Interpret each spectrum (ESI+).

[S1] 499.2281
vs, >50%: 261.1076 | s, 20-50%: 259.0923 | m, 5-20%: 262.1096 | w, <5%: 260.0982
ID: Composition C26H36NaO8+; not identified further. Estimated probability 0.94. Retention 250 s.
Peak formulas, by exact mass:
- 259.0923 C13H16NaO4+
- 261.1076 C13H18NaO4+

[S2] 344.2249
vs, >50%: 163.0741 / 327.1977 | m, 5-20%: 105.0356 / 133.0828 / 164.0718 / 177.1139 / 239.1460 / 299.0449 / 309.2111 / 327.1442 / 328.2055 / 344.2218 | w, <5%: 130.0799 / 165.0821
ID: [M+NH4]+ of C14H30O8: heptaethylene glycol, OCCOCCOCCOCCOCCOCCOCCO. Estimated probability 0.91. Retention 137 s.
Peak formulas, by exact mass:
- 163.0741 C10H11O2+ (loss of C4H23NO6)
- 164.0718 C9H10NO2+ (loss of C5H24O6)
- 177.1139 C8H17O4+ (loss of C6H17NO4)
- 239.1460 C10H23O6+ (loss of C4H11NO2)
- 327.1977 C14H31O8+ (loss of NH3)
Ranked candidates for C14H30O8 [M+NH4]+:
- heptaethylene glycol, OCCOCCOCCOCCOCCOCCOCCO (0.91)
- something else (0.09)

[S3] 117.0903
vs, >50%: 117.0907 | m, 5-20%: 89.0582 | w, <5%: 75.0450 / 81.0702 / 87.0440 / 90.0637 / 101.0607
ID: Likely formula C6H12O2 ([M+H]+, ion C6H13O2+). Estimated probability 0.94. Retention 203 s.
Peak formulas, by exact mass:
- 75.0450 C3H7O2+ (loss of C3H6)
- 81.0702 C6H9+ (loss of 2 H2O)
- 87.0440 C4H7O2+ (loss of C2H6)
- 89.0582 C4H9O2+ (loss of C2H4)
- 101.0607 C5H9O2+ (loss of CH4)
- 117.0907 C6H13O2+ precursor
Ranked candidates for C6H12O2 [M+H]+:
- hexanoate, CCCCCC(=O)O (0.37)
- 4-Methylvaleric acid, CC(C)CCC(=O)O (0.07)
- 2-Methylvaleric Acid, CCCC(C)C(=O)O (0.04)
- 2,2-dimethylbutyric acid, CCC(C)(C)C(=O)O (0.03)
- 2-ethylbutyric acid, CCC(CC)C(=O)O (0.03)
- something else (0.46)

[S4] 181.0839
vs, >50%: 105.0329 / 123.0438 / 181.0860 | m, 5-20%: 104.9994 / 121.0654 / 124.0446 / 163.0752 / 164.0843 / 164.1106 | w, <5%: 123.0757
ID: Likely formula C10H12O3 ([M+H]+, ion C10H13O3+). Estimated probability 0.92. Retention 209 s.
Peak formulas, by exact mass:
- 105.0329 C7H5O+ (loss of C3H8O2)
- 121.0654 C8H9O+ (loss of C2H4O2)
- 123.0438 C7H7O2+ (loss of C3H6O)
- 163.0752 C10H11O2+ (loss of H2O)
- 181.0860 C10H13O3+ precursor
Ranked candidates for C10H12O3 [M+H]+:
- 3-hydroxypropyl benzoate, O=C(OCCCO)c1ccccc1 (0.07)
- 2-hydroxypropyl benzoate, CC(O)COC(=O)c1ccccc1 (0.07)
- 1-hydroxypropan-2-yl benzoate, CC(CO)OC(=O)c1ccccc1 (0.03)
- something else (0.83)

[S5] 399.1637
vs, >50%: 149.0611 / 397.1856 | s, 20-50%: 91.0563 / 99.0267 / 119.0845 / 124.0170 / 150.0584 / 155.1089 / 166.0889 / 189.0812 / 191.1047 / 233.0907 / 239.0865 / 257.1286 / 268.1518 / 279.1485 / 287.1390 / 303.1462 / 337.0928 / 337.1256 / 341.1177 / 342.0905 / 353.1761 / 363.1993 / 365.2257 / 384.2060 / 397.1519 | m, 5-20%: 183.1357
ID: No confident match or formula. Retention 239 s.

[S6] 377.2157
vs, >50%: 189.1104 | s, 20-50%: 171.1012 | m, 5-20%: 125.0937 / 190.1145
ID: Composition C18H33O8+; not identified further. Estimated probability 1.00. Retention 185 s.
Peak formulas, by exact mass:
- 171.1012 C9H15O3+
- 189.1104 C9H17O4+ (loss of C9H16O4)

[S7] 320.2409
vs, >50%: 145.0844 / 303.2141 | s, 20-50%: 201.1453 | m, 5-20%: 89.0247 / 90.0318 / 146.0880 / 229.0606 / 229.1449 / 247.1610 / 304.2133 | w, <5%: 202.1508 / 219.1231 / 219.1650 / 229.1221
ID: Composition C16H34NO5+; not identified further. Another ion of the same compound would help confirm this. Estimated probability 0.91. Retention 402 s.
Peak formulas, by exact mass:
- 89.0247 C3H5O3+
- 145.0844 C7H13O3+ (loss of C9H21NO2)
- 219.1231 C10H19O5+ (loss of C6H15N)
- 303.2141 C16H31O5+ (loss of NH3)
- 304.2133 C15H30NO5+ (loss of CH4)

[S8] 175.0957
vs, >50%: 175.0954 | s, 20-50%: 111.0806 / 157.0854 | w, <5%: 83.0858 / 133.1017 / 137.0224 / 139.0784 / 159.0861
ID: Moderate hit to Suberic acid, O=C(O)CCCCCCC(=O)O; C8H14O4 as [M+H]+. The formula is firmer than the structure. Shorthand FA 8:1;O2. (Lipids and lipid-like molecules / Fatty Acyls). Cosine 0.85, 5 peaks. Retention 157 s.
Peak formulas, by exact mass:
- 83.0858 C6H11+ (loss of C2H4O4)
- 111.0806 C7H11O+ (loss of CH2O2 + H2O)
- 157.0854 C8H13O3+ (loss of H2O)
- 175.0954 C8H15O4+ precursor

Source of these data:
Source given for the study: environmental samples
Mass spectrometer: maXis
Study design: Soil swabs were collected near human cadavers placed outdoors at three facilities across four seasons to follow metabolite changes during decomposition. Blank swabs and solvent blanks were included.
This injection: method: reverse phase C18, positive ESI, maXis II; material: soil swab near human cadaver; setting: temperate forest facility; treatment: cadaver decomposition
Dataset: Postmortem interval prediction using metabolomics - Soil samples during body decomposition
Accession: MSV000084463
